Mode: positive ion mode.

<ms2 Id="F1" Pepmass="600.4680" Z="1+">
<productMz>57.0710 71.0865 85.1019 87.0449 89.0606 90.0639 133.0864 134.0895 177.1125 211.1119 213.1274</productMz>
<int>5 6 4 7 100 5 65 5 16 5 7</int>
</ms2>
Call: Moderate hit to Polidocanol, CCCCCCCCCCCCOCCOCCOCCOCCOCCOCCOCCOCCOCCO; C30H62O10 as [M+NH4]+. The formula is firmer than the structure. Branching and double-bond position are not determined by this spectrum. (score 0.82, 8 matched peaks). tR 14.8 min.
Assigned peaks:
m/z 57.0710 C4H9+
m/z 71.0865 C5H11+
m/z 85.1019 C6H13+
m/z 89.0606 C4H9O2+
m/z 133.0864 C6H13O3+
m/z 177.1125 C8H17O4+

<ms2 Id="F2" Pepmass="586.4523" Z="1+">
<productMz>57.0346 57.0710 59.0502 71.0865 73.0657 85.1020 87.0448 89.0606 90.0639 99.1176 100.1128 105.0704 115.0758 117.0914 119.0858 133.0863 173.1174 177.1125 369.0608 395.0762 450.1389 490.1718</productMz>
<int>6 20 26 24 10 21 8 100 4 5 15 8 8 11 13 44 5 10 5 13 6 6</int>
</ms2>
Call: The ion is C29H64NO10+. Class: Organooxygen compounds. tR 14.9 min.
Assigned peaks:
m/z 57.0346 C3H5O+
m/z 57.0710 C4H9+
m/z 59.0502 C3H7O+
m/z 71.0865 C5H11+
m/z 73.0657 C4H9O+
m/z 85.1020 C6H13+
m/z 87.0448 C4H7O2+
m/z 89.0606 C4H9O2+
m/z 99.1176 C7H15+
m/z 105.0704 C8H9+
m/z 115.0758 C6H11O2+
m/z 117.0914 C6H13O2+
m/z 119.0858 C9H11+
m/z 133.0863 C6H13O3+
m/z 173.1174 C9H17O3+
m/z 177.1125 C8H17O4+

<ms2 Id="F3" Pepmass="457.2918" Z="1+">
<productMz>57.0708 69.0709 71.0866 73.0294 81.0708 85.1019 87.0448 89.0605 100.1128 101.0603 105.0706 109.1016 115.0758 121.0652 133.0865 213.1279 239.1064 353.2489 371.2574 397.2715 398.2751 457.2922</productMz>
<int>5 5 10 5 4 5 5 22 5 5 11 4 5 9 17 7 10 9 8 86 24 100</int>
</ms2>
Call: C26H42NaO5+; most likely C26H42O5 as [M+Na]+. No structure assigned. tR 14.9 min.
Assigned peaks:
m/z 57.0708 C4H9+
m/z 69.0709 C5H9+
m/z 71.0866 C5H11+
m/z 73.0294 C3H5O2+
m/z 81.0708 C6H9+
m/z 85.1019 C6H13+
m/z 87.0448 C4H7O2+
m/z 101.0603 C5H9O2+
m/z 105.0706 C8H9+
m/z 109.1016 C8H13+
m/z 115.0758 C6H11O2+
m/z 121.0652 C8H9O+
m/z 213.1279 C15H17O+
m/z 353.2489 C24H33O2+
m/z 371.2574 C22H36NaO3+
m/z 397.2715 C24H38NaO3+
m/z 457.2922 precursor

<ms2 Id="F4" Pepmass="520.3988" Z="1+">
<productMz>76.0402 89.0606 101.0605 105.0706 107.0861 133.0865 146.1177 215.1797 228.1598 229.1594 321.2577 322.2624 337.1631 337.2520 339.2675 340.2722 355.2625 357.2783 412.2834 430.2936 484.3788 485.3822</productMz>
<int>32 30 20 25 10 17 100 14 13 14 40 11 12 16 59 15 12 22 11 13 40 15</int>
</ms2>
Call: C31H54NO5+; most likely C31H53NO5 as [M+H]+. No structure assigned. tR 14.9 min.
Assigned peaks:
m/z 76.0402 C2H6NO2+
m/z 101.0605 C5H9O2+
m/z 105.0706 C8H9+
m/z 107.0861 C8H11+
m/z 146.1177 C7H16NO2+
m/z 215.1797 C16H23+
m/z 228.1598 C12H22NO3+
m/z 229.1594 C16H21O+
m/z 484.3788 C31H50NO3+

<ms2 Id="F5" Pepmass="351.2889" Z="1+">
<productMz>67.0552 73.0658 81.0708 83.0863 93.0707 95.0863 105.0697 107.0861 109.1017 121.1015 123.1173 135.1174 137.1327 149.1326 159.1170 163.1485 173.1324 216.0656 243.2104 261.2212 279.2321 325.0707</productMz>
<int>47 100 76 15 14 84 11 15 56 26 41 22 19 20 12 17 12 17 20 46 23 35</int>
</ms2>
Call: The ion is C22H39O3+. tR 14.9 min.
Assigned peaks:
m/z 67.0552 C5H7+
m/z 73.0658 C4H9O+
m/z 81.0708 C6H9+
m/z 83.0863 C6H11+
m/z 93.0707 C7H9+
m/z 95.0863 C7H11+
m/z 105.0697 C8H9+
m/z 107.0861 C8H11+
m/z 109.1017 C8H13+
m/z 121.1015 C9H13+
m/z 123.1173 C9H15+
m/z 135.1174 C10H15+
m/z 137.1327 C10H17+
m/z 149.1326 C11H17+
m/z 159.1170 C12H15+
m/z 163.1485 C12H19+
m/z 173.1324 C13H17+
m/z 261.2212 C18H29O+
m/z 279.2321 C18H31O2+

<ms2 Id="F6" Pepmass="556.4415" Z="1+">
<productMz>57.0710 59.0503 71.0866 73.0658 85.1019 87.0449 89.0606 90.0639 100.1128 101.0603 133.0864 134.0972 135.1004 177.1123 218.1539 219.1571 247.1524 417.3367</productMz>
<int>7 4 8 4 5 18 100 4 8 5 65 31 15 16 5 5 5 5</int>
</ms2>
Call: The ion is C28H62NO9+. tR 15.0 min.
Assigned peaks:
m/z 57.0710 C4H9+
m/z 59.0503 C3H7O+
m/z 71.0866 C5H11+
m/z 73.0658 C4H9O+
m/z 85.1019 C6H13+
m/z 87.0449 C4H7O2+
m/z 89.0606 C4H9O2+
m/z 101.0603 C5H9O2+
m/z 133.0864 C6H13O3+
m/z 177.1123 C8H17O4+
m/z 218.1539 C14H20NO+

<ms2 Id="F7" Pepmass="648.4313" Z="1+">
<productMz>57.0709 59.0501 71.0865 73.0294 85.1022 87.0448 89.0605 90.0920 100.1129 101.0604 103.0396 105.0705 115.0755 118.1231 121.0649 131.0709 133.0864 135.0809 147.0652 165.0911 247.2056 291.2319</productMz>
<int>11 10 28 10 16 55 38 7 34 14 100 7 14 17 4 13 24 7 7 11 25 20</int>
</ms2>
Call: The ion is C33H62NO11+. tR 15.0 min.
Assigned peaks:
m/z 57.0709 C4H9+
m/z 59.0501 C3H7O+
m/z 71.0865 C5H11+
m/z 73.0294 C3H5O2+
m/z 85.1022 C6H13+
m/z 87.0448 C4H7O2+
m/z 89.0605 C4H9O2+
m/z 101.0604 C5H9O2+
m/z 103.0396 C4H7O3+
m/z 105.0705 C8H9+
m/z 115.0755 C6H11O2+
m/z 121.0649 C8H9O+
m/z 131.0709 C6H11O3+
m/z 133.0864 C6H13O3+
m/z 135.0809 C9H11O+
m/z 147.0652 C6H11O4+
m/z 165.0911 C10H13O2+
m/z 247.2056 C17H27O+
m/z 291.2319 C19H31O2+

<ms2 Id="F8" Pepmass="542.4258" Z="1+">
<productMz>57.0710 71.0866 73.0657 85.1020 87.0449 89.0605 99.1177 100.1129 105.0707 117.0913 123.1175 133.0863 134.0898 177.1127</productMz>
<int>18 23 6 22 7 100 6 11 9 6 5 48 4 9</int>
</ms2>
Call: The ion is C27H60NO9+. Class: Organooxygen compounds. tR 15.0 min.
Assigned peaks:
m/z 57.0710 C4H9+
m/z 71.0866 C5H11+
m/z 73.0657 C4H9O+
m/z 85.1020 C6H13+
m/z 87.0449 C4H7O2+
m/z 89.0605 C4H9O2+
m/z 99.1177 C7H15+
m/z 105.0707 C8H9+
m/z 117.0913 C6H13O2+
m/z 123.1175 C9H15+
m/z 133.0863 C6H13O3+
m/z 177.1127 C8H17O4+

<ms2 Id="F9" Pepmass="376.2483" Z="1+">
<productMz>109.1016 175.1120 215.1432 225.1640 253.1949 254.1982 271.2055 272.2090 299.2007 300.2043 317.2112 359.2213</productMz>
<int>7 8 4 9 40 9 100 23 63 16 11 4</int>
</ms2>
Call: C22H34NO4+; most likely C22H30O4 as [M+NH4]+. No structure assigned. tR 15.1 min.
Assigned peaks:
m/z 109.1016 C8H13+
m/z 175.1120 C12H15O+
m/z 215.1432 C15H19O+
m/z 225.1640 C17H21+
m/z 253.1949 C19H25+
m/z 271.2055 C19H27O+
m/z 299.2007 C20H27O2+
m/z 317.2112 C20H29O3+

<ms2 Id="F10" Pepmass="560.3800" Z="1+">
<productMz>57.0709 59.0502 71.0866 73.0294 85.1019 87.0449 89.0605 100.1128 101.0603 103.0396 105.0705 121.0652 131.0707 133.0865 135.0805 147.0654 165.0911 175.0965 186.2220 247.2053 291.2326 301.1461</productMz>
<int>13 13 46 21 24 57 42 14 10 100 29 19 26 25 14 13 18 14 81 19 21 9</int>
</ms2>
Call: The ion is C29H54NO9+. tR 15.2 min.
Assigned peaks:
m/z 57.0709 C4H9+
m/z 59.0502 C3H7O+
m/z 71.0866 C5H11+
m/z 73.0294 C3H5O2+
m/z 85.1019 C6H13+
m/z 87.0449 C4H7O2+
m/z 89.0605 C4H9O2+
m/z 101.0603 C5H9O2+
m/z 103.0396 C4H7O3+
m/z 105.0705 C8H9+
m/z 121.0652 C8H9O+
m/z 131.0707 C6H11O3+
m/z 133.0865 C6H13O3+
m/z 135.0805 C9H11O+
m/z 147.0654 C6H11O4+
m/z 165.0911 C10H13O2+
m/z 175.0965 C8H15O4+
m/z 186.2220 C12H28N+
m/z 291.2326 C19H31O2+

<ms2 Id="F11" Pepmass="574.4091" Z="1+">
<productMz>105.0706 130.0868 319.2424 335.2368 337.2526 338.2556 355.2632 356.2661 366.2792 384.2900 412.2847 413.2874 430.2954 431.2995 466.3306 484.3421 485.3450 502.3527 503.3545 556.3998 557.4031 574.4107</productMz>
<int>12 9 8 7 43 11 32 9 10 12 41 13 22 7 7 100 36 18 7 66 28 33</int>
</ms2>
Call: Best ion formula, uncertain: C34H56NO6+. tR 15.2 min.
Assigned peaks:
m/z 105.0706 C8H9+
m/z 130.0868 C6H12NO2+
m/z 337.2526 C24H33O+
m/z 355.2632 C24H35O2+
m/z 366.2792 C25H36NO+
m/z 384.2900 C25H38NO2+
m/z 412.2847 C26H38NO3+
m/z 430.2954 C26H40NO4+
m/z 484.3421 C30H46NO4+
m/z 502.3527 C30H48NO5+
m/z 556.3998 C34H54NO5+
m/z 574.4107 precursor

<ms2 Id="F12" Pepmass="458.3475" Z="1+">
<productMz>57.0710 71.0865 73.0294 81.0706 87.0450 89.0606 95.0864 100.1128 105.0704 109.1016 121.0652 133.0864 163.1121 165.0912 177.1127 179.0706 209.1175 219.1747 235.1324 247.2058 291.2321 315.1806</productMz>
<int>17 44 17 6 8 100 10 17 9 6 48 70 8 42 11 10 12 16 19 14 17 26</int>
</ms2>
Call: The ion is C25H48NO6+. tR 15.2 min.
Assigned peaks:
m/z 57.0710 C4H9+
m/z 71.0865 C5H11+
m/z 73.0294 C3H5O2+
m/z 81.0706 C6H9+
m/z 87.0450 C4H7O2+
m/z 95.0864 C7H11+
m/z 105.0704 C8H9+
m/z 109.1016 C8H13+
m/z 121.0652 C8H9O+
m/z 163.1121 C11H15O+
m/z 165.0912 C10H13O2+
m/z 179.0706 C10H11O3+
m/z 209.1175 C12H17O3+
m/z 219.1747 C15H23O+
m/z 247.2058 C17H27O+
m/z 315.1806 C16H27O6+

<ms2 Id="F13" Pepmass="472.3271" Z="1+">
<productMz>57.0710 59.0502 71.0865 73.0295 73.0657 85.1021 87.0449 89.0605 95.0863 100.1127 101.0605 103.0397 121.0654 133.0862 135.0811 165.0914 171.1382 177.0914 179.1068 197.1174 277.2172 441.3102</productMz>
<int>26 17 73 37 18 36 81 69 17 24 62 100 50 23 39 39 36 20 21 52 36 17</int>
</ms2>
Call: The ion is C25H46NO7+. tR 15.3 min.
Assigned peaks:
m/z 57.0710 C4H9+
m/z 59.0502 C3H7O+
m/z 71.0865 C5H11+
m/z 73.0295 C3H5O2+
m/z 73.0657 C4H9O+
m/z 85.1021 C6H13+
m/z 87.0449 C4H7O2+
m/z 95.0863 C7H11+
m/z 101.0605 C5H9O2+
m/z 103.0397 C4H7O3+
m/z 121.0654 C8H9O+
m/z 135.0811 C9H11O+
m/z 165.0914 C10H13O2+
m/z 171.1382 C10H19O2+
m/z 177.0914 C11H13O2+
m/z 179.1068 C11H15O2+
m/z 197.1174 C11H17O3+
m/z 277.2172 C18H29O2+
m/z 441.3102 C24H43NO6+•

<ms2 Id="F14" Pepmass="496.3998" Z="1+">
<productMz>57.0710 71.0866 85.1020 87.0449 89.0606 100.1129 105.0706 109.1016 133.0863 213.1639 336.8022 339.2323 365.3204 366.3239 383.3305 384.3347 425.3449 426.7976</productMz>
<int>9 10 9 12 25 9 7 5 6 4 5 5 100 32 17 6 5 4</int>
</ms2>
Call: C29H54NO5+; most likely C29H50O5 as [M+NH4]+. No structure assigned. Class: Steroids and steroid derivatives. tR 15.3 min.
Assigned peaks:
m/z 57.0710 C4H9+
m/z 71.0866 C5H11+
m/z 85.1020 C6H13+
m/z 87.0449 C4H7O2+
m/z 105.0706 C8H9+
m/z 109.1016 C8H13+
m/z 213.1639 C16H21+
m/z 365.3204 C27H41+
m/z 383.3305 C27H43O+
m/z 425.3449 C29H45O2+

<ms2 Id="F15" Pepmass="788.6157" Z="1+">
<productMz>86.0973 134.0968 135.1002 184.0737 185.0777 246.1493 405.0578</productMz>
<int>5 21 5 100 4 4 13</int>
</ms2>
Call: PC 36:1, C44H86NO8P, [M+H]+; phosphatidylcholine by its class-specific fragments. Only the total of carbons and double bonds is known. tR 15.3 min.
Assigned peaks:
m/z 86.0973 C5H12N+
m/z 134.0968 C9H12N+
m/z 184.0737 C5H15NO4P+
m/z 246.1493 C15H20NO2+

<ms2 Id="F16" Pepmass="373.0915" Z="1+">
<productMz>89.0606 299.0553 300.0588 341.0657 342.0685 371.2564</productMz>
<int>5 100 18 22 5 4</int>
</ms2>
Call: The ion is C19H17O8+. tR 15.4 min.
Assigned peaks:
m/z 89.0606 C4H9O2+
m/z 299.0553 C16H11O6+
m/z 341.0657 C18H13O7+

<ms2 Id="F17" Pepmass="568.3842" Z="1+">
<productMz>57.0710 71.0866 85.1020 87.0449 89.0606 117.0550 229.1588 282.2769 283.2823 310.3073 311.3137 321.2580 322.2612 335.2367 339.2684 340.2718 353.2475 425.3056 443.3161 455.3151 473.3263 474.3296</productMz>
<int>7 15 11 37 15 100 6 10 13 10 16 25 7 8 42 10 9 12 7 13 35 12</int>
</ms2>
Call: The ion is C29H55NNaO8+. Another ion of the same compound would help confirm this. tR 15.4 min.
Assigned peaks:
m/z 57.0710 C4H9+
m/z 71.0866 C5H11+
m/z 85.1020 C6H13+
m/z 87.0449 C4H7O2+
m/z 117.0550 C5H9O3+
m/z 229.1588 C16H21O+

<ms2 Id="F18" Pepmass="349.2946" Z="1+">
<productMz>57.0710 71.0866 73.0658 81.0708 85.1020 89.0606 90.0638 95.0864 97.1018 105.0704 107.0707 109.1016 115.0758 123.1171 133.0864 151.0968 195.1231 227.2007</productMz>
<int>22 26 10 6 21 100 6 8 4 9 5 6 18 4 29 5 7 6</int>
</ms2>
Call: C19H41O5+; most likely C19H40O5 as [M+H]+. No structure assigned. tR 15.4 min.
Candidates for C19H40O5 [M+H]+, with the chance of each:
0.43 2-[2-[2-(2-undecoxyethoxy)ethoxy]ethoxy]ethanol, CCCCCCCCCCCOCCOCCOCCOCCO
0.57 other
Assigned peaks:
m/z 57.0710 C4H9+
m/z 71.0866 C5H11+
m/z 73.0658 C4H9O+
m/z 81.0708 C6H9+
m/z 85.1020 C6H13+
m/z 95.0864 C7H11+
m/z 97.1018 C7H13+
m/z 105.0704 C8H9+
m/z 107.0707 C4H11O3+
m/z 109.1016 C8H13+
m/z 115.0758 C6H11O2+
m/z 123.1171 C9H15+
m/z 151.0968 C6H15O4+
m/z 195.1231 C8H19O5+

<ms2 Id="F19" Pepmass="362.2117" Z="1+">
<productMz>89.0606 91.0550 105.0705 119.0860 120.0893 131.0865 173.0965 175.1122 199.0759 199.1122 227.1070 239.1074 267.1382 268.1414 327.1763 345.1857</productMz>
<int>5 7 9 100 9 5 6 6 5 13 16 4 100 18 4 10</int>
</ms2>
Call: C24H28NO2+; most likely C24H24O2 as [M+NH4]+. No structure assigned. tR 15.5 min.
Assigned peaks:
m/z 91.0550 C7H7+
m/z 105.0705 C8H9+
m/z 119.0860 C9H11+
m/z 131.0865 C10H11+
m/z 173.0965 C12H13O+
m/z 175.1122 C12H15O+
m/z 199.0759 C13H11O2+
m/z 199.1122 C14H15O+
m/z 227.1070 C15H15O2+
m/z 239.1074 C16H15O2+
m/z 267.1382 C18H19O2+
m/z 327.1763 C24H23O+
m/z 345.1857 C24H25O2+

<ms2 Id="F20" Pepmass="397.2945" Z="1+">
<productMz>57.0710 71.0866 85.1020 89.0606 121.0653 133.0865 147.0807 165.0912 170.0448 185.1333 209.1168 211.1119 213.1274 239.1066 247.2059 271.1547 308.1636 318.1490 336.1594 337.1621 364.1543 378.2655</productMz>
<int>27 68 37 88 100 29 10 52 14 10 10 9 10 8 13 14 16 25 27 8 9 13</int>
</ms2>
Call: C23H41O5+; most likely C23H40O5 as [M+H]+. No structure assigned. tR 15.5 min.
Candidates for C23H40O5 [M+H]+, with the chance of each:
0.47 nonoxynol 4, CCCCCCCCCc1ccc(OCCOCCOCCOCCO)cc1
0.05 CCCCCCC(C)(C)c1ccc(OCCOCCOCCOCCO)cc1
0.48 other
Assigned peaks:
m/z 57.0710 C4H9+
m/z 71.0866 C5H11+
m/z 85.1020 C6H13+
m/z 121.0653 C8H9O+
m/z 147.0807 C10H11O+
m/z 165.0912 C10H13O2+
m/z 185.1333 C14H17+
m/z 211.1119 C15H15O+
m/z 213.1274 C15H17O+
m/z 247.2059 C17H27O+
m/z 271.1547 C14H23O5+

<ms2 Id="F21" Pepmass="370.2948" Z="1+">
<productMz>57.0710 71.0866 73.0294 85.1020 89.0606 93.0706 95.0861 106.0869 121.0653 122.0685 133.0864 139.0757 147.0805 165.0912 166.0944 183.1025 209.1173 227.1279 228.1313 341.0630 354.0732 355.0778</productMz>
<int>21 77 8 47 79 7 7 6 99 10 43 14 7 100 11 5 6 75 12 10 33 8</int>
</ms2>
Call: The ion is C21H40NO4+. tR 15.5 min.
Assigned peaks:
m/z 57.0710 C4H9+
m/z 71.0866 C5H11+
m/z 73.0294 C3H5O2+
m/z 85.1020 C6H13+
m/z 93.0706 C7H9+
m/z 95.0861 C7H11+
m/z 121.0653 C8H9O+
m/z 139.0757 C8H11O2+
m/z 147.0805 C10H11O+
m/z 165.0912 C10H13O2+
m/z 183.1025 C10H15O3+
m/z 227.1279 C12H19O4+

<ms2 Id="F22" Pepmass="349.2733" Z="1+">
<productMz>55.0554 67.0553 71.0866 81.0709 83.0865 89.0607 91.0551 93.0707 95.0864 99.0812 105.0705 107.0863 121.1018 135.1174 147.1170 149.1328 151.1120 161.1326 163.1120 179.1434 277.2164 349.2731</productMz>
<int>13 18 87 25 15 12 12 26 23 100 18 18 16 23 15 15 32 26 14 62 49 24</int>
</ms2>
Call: The ion is C22H37O3+. tR 15.6 min.
Assigned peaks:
m/z 55.0554 C4H7+
m/z 67.0553 C5H7+
m/z 71.0866 C5H11+
m/z 81.0709 C6H9+
m/z 83.0865 C6H11+
m/z 91.0551 C7H7+
m/z 93.0707 C7H9+
m/z 95.0864 C7H11+
m/z 99.0812 C6H11O+
m/z 105.0705 C8H9+
m/z 107.0863 C8H11+
m/z 121.1018 C9H13+
m/z 135.1174 C10H15+
m/z 147.1170 C11H15+
m/z 149.1328 C11H17+
m/z 151.1120 C10H15O+
m/z 161.1326 C12H17+
m/z 163.1120 C11H15O+
m/z 179.1434 C12H19O+
m/z 277.2164 C18H29O2+
m/z 349.2731 precursor

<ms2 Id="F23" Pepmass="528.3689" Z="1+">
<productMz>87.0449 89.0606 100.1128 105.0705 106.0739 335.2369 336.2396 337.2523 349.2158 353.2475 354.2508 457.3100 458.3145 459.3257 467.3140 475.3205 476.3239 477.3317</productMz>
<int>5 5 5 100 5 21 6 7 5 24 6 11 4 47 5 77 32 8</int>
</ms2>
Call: C32H50NO5+; most likely C32H46O5 as [M+NH4]+. No structure assigned. tR 15.7 min.
Assigned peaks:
m/z 87.0449 C4H7O2+
m/z 105.0705 C8H9+
m/z 335.2369 C24H31O+
m/z 337.2523 C24H33O+
m/z 353.2475 C24H33O2+
m/z 457.3100 C32H41O2+
m/z 475.3205 C32H43O3+

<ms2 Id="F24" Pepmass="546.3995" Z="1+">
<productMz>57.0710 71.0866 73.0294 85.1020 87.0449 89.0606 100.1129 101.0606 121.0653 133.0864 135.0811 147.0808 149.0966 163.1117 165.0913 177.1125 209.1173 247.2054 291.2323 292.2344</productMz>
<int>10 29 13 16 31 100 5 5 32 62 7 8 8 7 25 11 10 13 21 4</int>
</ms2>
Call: The ion is C29H56NO8+. Class: Benzene and substituted derivatives. tR 15.8 min.
Assigned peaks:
m/z 57.0710 C4H9+
m/z 71.0866 C5H11+
m/z 73.0294 C3H5O2+
m/z 85.1020 C6H13+
m/z 87.0449 C4H7O2+
m/z 101.0606 C5H9O2+
m/z 121.0653 C8H9O+
m/z 135.0811 C9H11O+
m/z 147.0808 C10H11O+
m/z 149.0966 C10H13O+
m/z 163.1117 C11H15O+
m/z 165.0913 C10H13O2+
m/z 209.1173 C12H17O3+
m/z 291.2323 C19H31O2+

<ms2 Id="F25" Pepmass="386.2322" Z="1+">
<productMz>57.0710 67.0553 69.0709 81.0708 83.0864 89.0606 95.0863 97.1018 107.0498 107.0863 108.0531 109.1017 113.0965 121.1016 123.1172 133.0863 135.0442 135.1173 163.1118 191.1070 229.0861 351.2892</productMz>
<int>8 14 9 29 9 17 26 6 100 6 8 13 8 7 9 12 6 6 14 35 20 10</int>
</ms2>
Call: C23H32NO4+; most likely C23H28O4 as [M+NH4]+. No structure assigned. Class: Benzene and substituted derivatives. tR 15.8 min.
Candidates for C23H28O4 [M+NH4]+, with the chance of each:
0.10 CC(C)(C)c1cc(C=O)cc(Cc2cc(C=O)cc(C(C)(C)C)c2O)c1O
0.05 CC(C)(C)c1cc(Cc2cc(C=O)c(O)c(C(C)(C)C)c2)cc(C=O)c1O
0.85 other
Assigned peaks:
m/z 57.0710 C4H9+
m/z 67.0553 C5H7+
m/z 69.0709 C5H9+
m/z 81.0708 C6H9+
m/z 83.0864 C6H11+
m/z 95.0863 C7H11+
m/z 97.1018 C7H13+
m/z 107.0498 C7H7O+
m/z 107.0863 C8H11+
m/z 109.1017 C8H13+
m/z 113.0965 C7H13O+
m/z 121.1016 C9H13+
m/z 123.1172 C9H15+
m/z 135.0442 C8H7O2+
m/z 135.1173 C10H15+
m/z 163.1118 C11H15O+
m/z 191.1070 C12H15O2+
m/z 229.0861 C14H13O3+

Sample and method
Organism or sample type: Fusarium fujikuroi
Acquired on: Q Exactive
Material: culture extract
Medium: low-nitrogen ICI medium (6 mM NH4NO3)
Treatment: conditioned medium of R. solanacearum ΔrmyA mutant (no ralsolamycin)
Data set: Fusarium
Tags: Co-Culture 10% ICI 100% ICI
MassIVE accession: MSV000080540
